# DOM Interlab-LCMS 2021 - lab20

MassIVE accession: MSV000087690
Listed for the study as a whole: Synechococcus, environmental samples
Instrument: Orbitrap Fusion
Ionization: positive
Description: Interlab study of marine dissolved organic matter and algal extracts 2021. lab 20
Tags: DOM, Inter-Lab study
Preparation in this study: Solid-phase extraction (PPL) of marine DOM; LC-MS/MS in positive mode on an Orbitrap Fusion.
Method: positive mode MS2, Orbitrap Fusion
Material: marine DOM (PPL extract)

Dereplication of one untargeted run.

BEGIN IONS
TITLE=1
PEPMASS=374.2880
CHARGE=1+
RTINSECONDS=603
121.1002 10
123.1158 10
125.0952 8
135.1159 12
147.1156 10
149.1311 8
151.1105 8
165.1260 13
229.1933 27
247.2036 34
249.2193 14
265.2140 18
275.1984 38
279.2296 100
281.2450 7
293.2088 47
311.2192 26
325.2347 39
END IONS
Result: Composition C20H40NO5+; not identified further.
Peaks:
121.1002: C9H13+
123.1158: C9H15+
125.0952: C8H13O+
135.1159: C10H15+
147.1156: C11H15+
149.1311: C11H17+
151.1105: C10H15O+
165.1260: C11H17O+
229.1933: C17H25+
247.2036: C17H27O+
249.2193: C17H29O+
265.2140: C17H29O2+
275.1984: C18H27O2+
279.2296: C18H31O2+
281.2450: C18H33O2+
293.2088: C18H29O3+
311.2192: C18H31O4+
325.2347: C19H33O4+

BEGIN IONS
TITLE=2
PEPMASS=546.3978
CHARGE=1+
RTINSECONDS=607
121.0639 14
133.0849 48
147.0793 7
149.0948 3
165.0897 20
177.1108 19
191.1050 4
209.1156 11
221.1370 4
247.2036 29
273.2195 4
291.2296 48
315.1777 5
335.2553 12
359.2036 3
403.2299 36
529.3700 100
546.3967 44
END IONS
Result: C29H56NO8+; most likely C29H52O8 as [M+NH4]+. No structure assigned. Likely class: Benzene and substituted derivatives.
Peaks:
121.0639: C8H9O+
147.0793: C10H11O+
165.0897: C10H13O2+
209.1156: C12H17O3+
247.2036: C17H27O+
291.2296: C19H31O2+
315.1777: C16H27O6+
403.2299: C20H35O8+
529.3700: C29H53O8+
546.3967: C29H56NO8+ precursor
Ranked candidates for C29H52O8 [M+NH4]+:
CCCCCCC(C)(C)c1ccc(OCCOCCOCCOCCOCCOCCOCCO)cc1 0.31
CCCCCCCCCc1ccc(OCCOCCOCCOCCOCCOCCOCCO)cc1 0.15
CCC(C)CCC(CC)c1ccc(OCCOCCOCCOCCOCCOCCOCCO)cc1 0.05
CC(C)CCCCCCc1ccc(OCCOCCOCCOCCOCCOCCOCCO)cc1 0.04
other 0.45

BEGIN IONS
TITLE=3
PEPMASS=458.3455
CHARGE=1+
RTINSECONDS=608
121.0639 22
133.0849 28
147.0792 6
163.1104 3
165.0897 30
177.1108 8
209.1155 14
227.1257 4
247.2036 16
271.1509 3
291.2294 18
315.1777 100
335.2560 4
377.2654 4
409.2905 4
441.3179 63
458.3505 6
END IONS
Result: C25H48NO6+; most likely C25H44O6 as [M+NH4]+. No structure assigned. Likely class: Benzene and substituted derivatives.
Peaks:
121.0639: C8H9O+
147.0792: C10H11O+
165.0897: C10H13O2+
209.1155: C12H17O3+
227.1257: C12H19O4+
247.2036: C17H27O+
315.1777: C16H27O6+
409.2905: C24H41O5+
441.3179: C25H45O6+
Ranked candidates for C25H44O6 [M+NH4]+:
CCCCCCC(C)(C)c1ccc(OCCOCCOCCOCCOCCO)cc1 0.50
CCCCCCCCCc1ccc(OCCOCCOCCOCCOCCO)cc1 0.06
CCC(C)CCC(CC)c1ccc(OCCOCCOCCOCCOCCO)cc1 0.04
CCCCCC(C)(CC)c1ccc(OCCOCCOCCOCCOCCO)cc1 0.04
other 0.36

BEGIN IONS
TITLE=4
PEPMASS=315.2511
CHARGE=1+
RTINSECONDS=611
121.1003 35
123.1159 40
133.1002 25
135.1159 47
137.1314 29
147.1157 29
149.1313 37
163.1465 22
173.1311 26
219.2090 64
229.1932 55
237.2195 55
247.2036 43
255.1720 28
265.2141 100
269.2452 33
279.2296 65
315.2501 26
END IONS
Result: C18H35O4+; most likely C18H34O4 as [M+H]+. No structure assigned.
Peaks:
121.1003: C9H13+
123.1159: C9H15+
133.1002: C10H13+
135.1159: C10H15+
137.1314: C10H17+
147.1157: C11H15+
149.1313: C11H17+
163.1465: C12H19+
173.1311: C13H17+
219.2090: C16H27+
229.1932: C17H25+
237.2195: C16H29O+
247.2036: C17H27O+
265.2141: C17H29O2+
269.2452: C17H33O2+
279.2296: C18H31O2+
315.2501: C18H35O4+ precursor

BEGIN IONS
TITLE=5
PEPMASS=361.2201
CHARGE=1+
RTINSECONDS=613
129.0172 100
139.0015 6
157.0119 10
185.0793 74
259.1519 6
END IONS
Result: Composition C18H33O7+; not identified further. Likely class: Carboxylic acids and derivatives.
Peaks:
129.0172: C5H5O4+
157.0119: C6H5O5+
185.0793: C9H13O4+
259.1519: C13H23O5+

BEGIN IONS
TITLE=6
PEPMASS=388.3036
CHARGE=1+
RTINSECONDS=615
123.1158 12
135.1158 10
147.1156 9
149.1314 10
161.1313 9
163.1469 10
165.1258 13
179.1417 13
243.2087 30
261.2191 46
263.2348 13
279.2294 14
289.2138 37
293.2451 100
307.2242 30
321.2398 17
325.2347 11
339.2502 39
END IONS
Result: Composition C21H42NO5+; not identified further.
Peaks:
123.1158: C9H15+
135.1158: C10H15+
147.1156: C11H15+
149.1314: C11H17+
161.1313: C12H17+
163.1469: C12H19+
165.1258: C11H17O+
179.1417: C12H19O+
243.2087: C18H27+
261.2191: C18H29O+
263.2348: C18H31O+
279.2294: C18H31O2+
289.2138: C19H29O2+
293.2451: C19H33O2+
307.2242: C19H31O3+
321.2398: C20H33O3+
325.2347: C19H33O4+
339.2502: C20H35O4+

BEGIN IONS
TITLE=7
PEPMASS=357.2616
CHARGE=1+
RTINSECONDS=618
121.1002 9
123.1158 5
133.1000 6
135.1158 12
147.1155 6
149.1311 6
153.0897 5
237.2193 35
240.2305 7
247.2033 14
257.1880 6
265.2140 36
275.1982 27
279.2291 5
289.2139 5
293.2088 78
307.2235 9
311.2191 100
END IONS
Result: C20H37O5+; most likely C20H36O5 as [M+H]+. No structure assigned.
Peaks:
121.1002: C9H13+
123.1158: C9H15+
133.1000: C10H13+
135.1158: C10H15+
147.1155: C11H15+
149.1311: C11H17+
153.0897: C9H13O2+
237.2193: C16H29O+
247.2033: C17H27O+
257.1880: C18H25O+
265.2140: C17H29O2+
275.1982: C18H27O2+
279.2291: C18H31O2+
289.2139: C19H29O2+
293.2088: C18H29O3+
307.2235: C19H31O3+
311.2191: C18H31O4+

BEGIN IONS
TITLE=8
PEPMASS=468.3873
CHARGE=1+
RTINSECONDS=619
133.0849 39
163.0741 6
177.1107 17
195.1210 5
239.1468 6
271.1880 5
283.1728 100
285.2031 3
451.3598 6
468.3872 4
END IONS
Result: C24H54NO7+; most likely C24H50O7 as [M+NH4]+. No structure assigned. Likely class: Organooxygen compounds.
Peaks:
163.0741: C10H11O2+
195.1210: C8H19O5+
239.1468: C10H23O6+
283.1728: C12H27O7+
451.3598: C24H51O7+
468.3872: C24H54NO7+ precursor
Ranked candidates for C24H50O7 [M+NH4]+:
Hexaethylene glycol monododecyl ether, CCCCCCCCCCCCOCCOCCOCCOCCOCCOCCO 0.30
CCCCCCCCCCC(C)OCCOCCOCCOCCOCCOCCO (in silico) 0.07
CC(C)CC(C)CC(CC(C)C)OCCOCCOCCOCCOCCOCCO 0.07
other 0.56

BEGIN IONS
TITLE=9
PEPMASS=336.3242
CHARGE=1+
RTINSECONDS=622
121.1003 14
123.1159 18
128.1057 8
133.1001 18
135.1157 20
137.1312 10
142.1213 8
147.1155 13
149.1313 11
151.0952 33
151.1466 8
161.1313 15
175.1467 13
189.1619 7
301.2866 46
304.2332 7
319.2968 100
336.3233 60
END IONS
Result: Composition C22H42NO+; not identified further.
Peaks:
121.1003: C9H13+
123.1159: C9H15+
128.1057: C7H14NO+
133.1001: C10H13+
135.1157: C10H15+
137.1312: C10H17+
142.1213: C8H16NO+
147.1155: C11H15+
149.1313: C11H17+
151.1466: C11H19+
161.1313: C12H17+
175.1467: C13H19+
301.2866: C22H37+
319.2968: C22H39O+
336.3233: C22H42NO+ precursor

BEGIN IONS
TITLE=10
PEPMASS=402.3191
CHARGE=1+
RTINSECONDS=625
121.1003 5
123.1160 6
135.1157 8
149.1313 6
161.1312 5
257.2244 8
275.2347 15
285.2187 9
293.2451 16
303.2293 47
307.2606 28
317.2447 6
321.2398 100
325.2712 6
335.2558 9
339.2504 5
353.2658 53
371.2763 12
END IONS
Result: Composition C22H44NO5+; not identified further.
Peaks:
121.1003: C9H13+
123.1160: C9H15+
135.1157: C10H15+
149.1313: C11H17+
161.1312: C12H17+
257.2244: C19H29+
275.2347: C19H31O+
285.2187: C20H29O+
293.2451: C19H33O2+
303.2293: C20H31O2+
307.2606: C20H35O2+
317.2447: C21H33O2+
321.2398: C20H33O3+
325.2712: C20H37O3+
335.2558: C21H35O3+
339.2504: C20H35O4+
353.2658: C21H37O4+
371.2763: C21H39O5+

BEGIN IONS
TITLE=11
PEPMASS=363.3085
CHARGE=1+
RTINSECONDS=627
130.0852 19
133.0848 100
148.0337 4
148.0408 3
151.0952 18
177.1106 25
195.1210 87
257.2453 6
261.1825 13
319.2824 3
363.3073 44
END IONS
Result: Composition C20H43O5+; not identified further. Likely class: Organooxygen compounds.
Peaks:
151.0952: C6H15O4+
195.1210: C8H19O5+
257.2453: C16H33O2+
363.3073: C20H43O5+ precursor

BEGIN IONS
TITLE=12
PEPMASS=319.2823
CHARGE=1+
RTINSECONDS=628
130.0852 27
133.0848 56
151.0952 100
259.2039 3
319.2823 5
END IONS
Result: [M+H]+ of C18H38O4: Triethylene Glycol Monododecyl Ether, CCCCCCCCCCCCOCCOCCOCCO, or an isomer much like it. Likely class: Organooxygen compounds.
Peaks:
151.0952: C6H15O4+
319.2823: C18H39O4+ precursor
Ranked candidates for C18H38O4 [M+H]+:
Triethylene Glycol Monododecyl Ether, CCCCCCCCCCCCOCCOCCOCCO 0.91
other 0.09

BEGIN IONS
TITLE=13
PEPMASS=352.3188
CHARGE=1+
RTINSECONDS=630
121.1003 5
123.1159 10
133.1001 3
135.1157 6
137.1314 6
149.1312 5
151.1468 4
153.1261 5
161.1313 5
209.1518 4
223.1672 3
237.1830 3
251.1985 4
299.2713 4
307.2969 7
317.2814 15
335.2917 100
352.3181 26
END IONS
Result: Composition C22H42NO2+; not identified further.
Peaks:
121.1003: C9H13+
123.1159: C9H15+
135.1157: C10H15+
137.1314: C10H17+
149.1312: C11H17+
153.1261: C10H17O+
161.1313: C12H17+
299.2713: C22H35+
307.2969: C21H39O+
317.2814: C22H37O+
335.2917: C22H39O2+
352.3181: C22H42NO2+ precursor

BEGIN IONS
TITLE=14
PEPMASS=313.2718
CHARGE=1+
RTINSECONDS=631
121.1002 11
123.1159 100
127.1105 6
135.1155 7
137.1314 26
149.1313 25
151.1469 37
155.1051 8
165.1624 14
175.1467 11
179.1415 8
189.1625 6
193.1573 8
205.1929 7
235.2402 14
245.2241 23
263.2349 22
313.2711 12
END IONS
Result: C19H37O3+; most likely C19H36O3 as [M+H]+. No structure assigned. Likely class: Fatty Acyls.
Peaks:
121.1002: C9H13+
123.1159: C9H15+
127.1105: C8H15O+
135.1155: C10H15+
137.1314: C10H17+
149.1313: C11H17+
151.1469: C11H19+
155.1051: C9H15O2+
165.1624: C12H21+
235.2402: C17H31+
245.2241: C18H29+
263.2349: C18H31O+
313.2711: C19H37O3+ precursor

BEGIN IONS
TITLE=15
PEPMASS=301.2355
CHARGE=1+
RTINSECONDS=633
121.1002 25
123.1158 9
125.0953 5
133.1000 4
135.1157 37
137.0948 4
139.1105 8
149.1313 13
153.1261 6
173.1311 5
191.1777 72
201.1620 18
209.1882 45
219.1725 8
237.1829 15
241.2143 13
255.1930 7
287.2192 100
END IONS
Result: C17H33O4+; most likely C17H32O4 as [M+H]+. No structure assigned.
Peaks:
121.1002: C9H13+
123.1158: C9H15+
125.0953: C8H13O+
133.1000: C10H13+
135.1157: C10H15+
139.1105: C9H15O+
149.1313: C11H17+
153.1261: C10H17O+
191.1777: C14H23+
201.1620: C15H21+
209.1882: C14H25O+
219.1725: C15H23O+
237.1829: C15H25O2+
241.2143: C15H29O2+
255.1930: C15H27O3+
287.2192: C16H31O4+

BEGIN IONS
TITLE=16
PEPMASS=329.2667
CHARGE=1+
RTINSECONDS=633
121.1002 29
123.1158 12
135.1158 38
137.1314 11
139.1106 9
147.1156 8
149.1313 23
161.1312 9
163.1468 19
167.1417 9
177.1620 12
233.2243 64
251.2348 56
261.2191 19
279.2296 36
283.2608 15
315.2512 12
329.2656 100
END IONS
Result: C19H37O4+; most likely C19H36O4 as [M+H]+. No structure assigned.
Peaks:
121.1002: C9H13+
123.1158: C9H15+
135.1158: C10H15+
137.1314: C10H17+
139.1106: C9H15O+
147.1156: C11H15+
149.1313: C11H17+
161.1312: C12H17+
163.1468: C12H19+
167.1417: C11H19O+
177.1620: C13H21+
233.2243: C17H29+
251.2348: C17H31O+
261.2191: C18H29O+
279.2296: C18H31O2+
283.2608: C18H35O2+
315.2512: C18H35O4+
329.2656: C19H37O4+ precursor

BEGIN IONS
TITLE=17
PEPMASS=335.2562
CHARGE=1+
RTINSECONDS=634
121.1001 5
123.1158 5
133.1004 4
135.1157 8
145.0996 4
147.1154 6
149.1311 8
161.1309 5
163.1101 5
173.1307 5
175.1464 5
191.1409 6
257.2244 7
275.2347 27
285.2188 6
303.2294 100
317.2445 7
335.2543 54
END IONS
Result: Composition C21H35O3+; not identified further.
Peaks:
121.1001: C9H13+
123.1158: C9H15+
133.1004: C10H13+
135.1157: C10H15+
145.0996: C11H13+
147.1154: C11H15+
149.1311: C11H17+
161.1309: C12H17+
163.1101: C11H15O+
173.1307: C13H17+
175.1464: C13H19+
191.1409: C13H19O+
257.2244: C19H29+
275.2347: C19H31O+
285.2188: C20H29O+
303.2294: C20H31O2+
317.2445: C21H33O2+
335.2543: C21H35O3+ precursor

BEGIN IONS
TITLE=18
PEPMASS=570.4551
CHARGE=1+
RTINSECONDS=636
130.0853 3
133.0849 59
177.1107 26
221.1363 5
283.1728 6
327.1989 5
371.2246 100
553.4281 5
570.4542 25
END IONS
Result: C29H64NO9+; most likely C29H60O9 as [M+NH4]+. No structure assigned.
Peaks:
133.0849: C6H13O3+
177.1107: C8H17O4+
221.1363: C10H21O5+
283.1728: C12H27O7+
327.1989: C14H31O8+
371.2246: C16H35O9+
553.4281: C29H61O9+
570.4542: C29H64NO9+ precursor
Ranked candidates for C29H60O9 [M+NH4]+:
CCCCCCCCCCCC(C)OCCOCCOCCOCCOCCOCCOCCOCCO 0.23
CCCCCCCCCCCCCOCCOCCOCCOCCOCCOCCOCCOCCO 0.06
CCCCCCC(CCCCCC)OCCOCCOCCOCCOCCOCCOCCOCCO (in silico) 0.03
other 0.68

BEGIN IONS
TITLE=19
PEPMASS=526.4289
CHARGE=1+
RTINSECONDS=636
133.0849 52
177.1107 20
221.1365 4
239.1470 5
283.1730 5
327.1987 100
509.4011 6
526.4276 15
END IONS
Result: C27H60NO8+; most likely C27H56O8 as [M+NH4]+. No structure assigned. Likely class: Organooxygen compounds.
Peaks:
239.1470: C10H23O6+
283.1730: C12H27O7+
327.1987: C14H31O8+
509.4011: C27H57O8+
526.4276: C27H60NO8+ precursor

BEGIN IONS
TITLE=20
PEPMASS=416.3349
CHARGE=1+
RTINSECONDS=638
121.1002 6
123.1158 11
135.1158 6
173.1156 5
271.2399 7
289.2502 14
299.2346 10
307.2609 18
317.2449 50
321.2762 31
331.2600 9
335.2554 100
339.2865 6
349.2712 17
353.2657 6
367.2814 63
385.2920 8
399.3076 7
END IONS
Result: Composition C23H46NO5+; not identified further.
Peaks:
121.1002: C9H13+
123.1158: C9H15+
135.1158: C10H15+
173.1156: C9H17O3+
271.2399: C20H31+
289.2502: C20H33O+
299.2346: C21H31O+
307.2609: C20H35O2+
317.2449: C21H33O2+
321.2762: C21H37O2+
331.2600: C22H35O2+
335.2554: C21H35O3+
339.2865: C21H39O3+
349.2712: C22H37O3+
353.2657: C21H37O4+
367.2814: C22H39O4+
385.2920: C22H41O5+
399.3076: C23H43O5+

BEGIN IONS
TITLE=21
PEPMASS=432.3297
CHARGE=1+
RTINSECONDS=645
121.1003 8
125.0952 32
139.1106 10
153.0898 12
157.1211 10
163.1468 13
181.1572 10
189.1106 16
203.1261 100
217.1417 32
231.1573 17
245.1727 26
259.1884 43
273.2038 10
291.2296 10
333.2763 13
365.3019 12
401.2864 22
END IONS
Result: Composition C23H46NO6+; not identified further.
Peaks:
121.1003: C9H13+
125.0952: C8H13O+
139.1106: C9H15O+
153.0898: C9H13O2+
157.1211: C9H17O2+
163.1468: C12H19+
181.1572: C12H21O+
189.1106: C9H17O4+
203.1261: C10H19O4+
217.1417: C11H21O4+
231.1573: C12H23O4+
245.1727: C13H25O4+
259.1884: C14H27O4+
273.2038: C15H29O4+
333.2763: C22H37O2+
401.2864: C22H41O6+

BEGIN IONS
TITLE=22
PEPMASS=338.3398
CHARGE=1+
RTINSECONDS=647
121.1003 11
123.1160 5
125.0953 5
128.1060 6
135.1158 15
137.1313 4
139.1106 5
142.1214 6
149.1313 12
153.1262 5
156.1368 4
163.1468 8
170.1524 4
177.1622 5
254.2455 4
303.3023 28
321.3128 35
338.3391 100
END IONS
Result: Lipid FA 22:1 amide (C22H43NO, [M+H]+), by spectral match. Class: fatty acid amide.
Peaks:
121.1003: C9H13+
123.1160: C9H15+
128.1060: C7H14NO+
135.1158: C10H15+
137.1313: C10H17+
139.1106: C9H15O+
142.1214: C8H16NO+
149.1313: C11H17+
153.1262: C10H17O+
156.1368: C9H18NO+
163.1468: C12H19+
170.1524: C10H20NO+
177.1622: C13H21+
254.2455: C16H32NO+
303.3023: C22H39+
321.3128: C22H41O+
338.3391: C22H44NO+ precursor

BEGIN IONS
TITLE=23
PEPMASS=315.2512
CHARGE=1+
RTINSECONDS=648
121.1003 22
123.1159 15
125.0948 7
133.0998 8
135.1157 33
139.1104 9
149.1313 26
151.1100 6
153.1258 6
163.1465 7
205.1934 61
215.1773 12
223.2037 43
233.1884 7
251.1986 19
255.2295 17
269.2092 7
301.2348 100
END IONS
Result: C18H35O4+; most likely C18H34O4 as [M+H]+. No structure assigned.
Peaks:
121.1003: C9H13+
123.1159: C9H15+
125.0948: C8H13O+
133.0998: C10H13+
135.1157: C10H15+
139.1104: C9H15O+
149.1313: C11H17+
151.1100: C10H15O+
153.1258: C10H17O+
163.1465: C12H19+
205.1934: C15H25+
215.1773: C16H23+
223.2037: C15H27O+
233.1884: C16H25O+
251.1986: C16H27O2+
255.2295: C16H31O2+
269.2092: C16H29O3+
301.2348: C17H33O4+

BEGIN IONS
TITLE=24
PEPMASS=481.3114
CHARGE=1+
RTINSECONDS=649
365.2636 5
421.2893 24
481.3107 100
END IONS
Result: C25H46NaO7+; most likely C25H46O7 as [M+Na]+. No structure assigned. Likely class: Fatty Acyls.
Peaks:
365.2636: C20H38NaO4+
421.2893: C23H42NaO5+
481.3107: C25H46NaO7+ precursor
Ranked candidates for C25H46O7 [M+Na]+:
CCCCCCCCCCCCCCCC(CC(=O)OC(CO)COC(C)=O)OC(C)=O 0.10
other 0.90

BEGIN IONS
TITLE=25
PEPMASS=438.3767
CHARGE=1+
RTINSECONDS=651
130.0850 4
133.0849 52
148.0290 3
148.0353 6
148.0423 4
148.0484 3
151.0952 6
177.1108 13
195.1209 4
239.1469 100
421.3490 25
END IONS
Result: C23H52NO6+; most likely C23H48O6 as [M+NH4]+. No structure assigned. Likely class: Organooxygen compounds.
Peaks:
151.0952: C6H15O4+
195.1209: C8H19O5+
239.1469: C10H23O6+
421.3490: C23H49O6+
Ranked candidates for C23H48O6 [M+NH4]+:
2-[2-[2-[2-(2-tridecoxyethoxy)ethoxy]ethoxy]ethoxy]ethanol, CCCCCCCCCCCCCOCCOCCOCCOCCOCCO 0.16
CCCCCCCCCCCC(C)OCCOCCOCCOCCOCCO (in silico) 0.12
other 0.72

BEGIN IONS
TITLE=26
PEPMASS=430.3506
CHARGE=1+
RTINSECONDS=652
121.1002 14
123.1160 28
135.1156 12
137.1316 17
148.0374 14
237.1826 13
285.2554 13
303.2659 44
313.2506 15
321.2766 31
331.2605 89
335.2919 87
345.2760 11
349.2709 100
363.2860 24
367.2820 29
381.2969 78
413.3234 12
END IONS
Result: C24H48NO5+; most likely C24H44O5 as [M+NH4]+. No structure assigned.
Peaks:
121.1002: C9H13+
123.1160: C9H15+
135.1156: C10H15+
137.1316: C10H17+
285.2554: C21H33+
303.2659: C21H35O+
313.2506: C22H33O+
321.2766: C21H37O2+
331.2605: C22H35O2+
335.2919: C22H39O2+
345.2760: C23H37O2+
349.2709: C22H37O3+
363.2860: C23H39O3+
367.2820: C22H39O4+
381.2969: C23H41O4+
413.3234: C24H45O5+

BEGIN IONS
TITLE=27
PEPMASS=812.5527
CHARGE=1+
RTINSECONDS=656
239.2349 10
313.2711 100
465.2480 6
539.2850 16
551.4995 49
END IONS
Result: Lipid: SQDG 16:0_16:0 (C41H78O12S, [M+NH4]+).
Peaks:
239.2349: C16H31O+
313.2711: C19H37O3+
465.2480: C22H41O8S+
539.2850: C25H47O10S+
551.4995: C35H67O4+

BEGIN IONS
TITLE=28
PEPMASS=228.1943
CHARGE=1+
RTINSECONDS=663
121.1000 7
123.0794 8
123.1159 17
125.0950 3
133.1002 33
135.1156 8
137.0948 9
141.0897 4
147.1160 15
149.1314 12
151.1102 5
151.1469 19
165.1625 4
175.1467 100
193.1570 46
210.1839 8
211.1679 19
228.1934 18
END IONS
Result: Composition C13H26NO2+; not identified further. Likely class: Fatty Acyls.
Peaks:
121.1000: C9H13+
123.0794: C8H11O+
123.1159: C9H15+
133.1002: C10H13+
135.1156: C10H15+
147.1160: C11H15+
149.1314: C11H17+
151.1102: C10H15O+
151.1469: C11H19+
165.1625: C12H21+
175.1467: C13H19+
193.1570: C13H21O+
210.1839: C13H24NO+
211.1679: C13H23O2+
228.1934: C13H26NO2+ precursor

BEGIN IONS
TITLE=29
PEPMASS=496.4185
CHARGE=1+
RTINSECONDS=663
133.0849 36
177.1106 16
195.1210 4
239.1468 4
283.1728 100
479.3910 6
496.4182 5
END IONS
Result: C26H58NO7+; most likely C26H54O7 as [M+NH4]+. No structure assigned. Likely class: Organooxygen compounds.
Peaks:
195.1210: C8H19O5+
239.1468: C10H23O6+
283.1728: C12H27O7+
479.3910: C26H55O7+
496.4182: C26H58NO7+ precursor
Ranked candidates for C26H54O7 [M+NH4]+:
3,6,9,12,15,18-Hexaoxadotriacontan-1-ol, CCCCCCCCCCCCCCOCCOCCOCCOCCOCCOCCO 0.43
CCCCCCCCCCCCC(C)OCCOCCOCCOCCOCCOCCO (in silico) 0.07
other 0.50
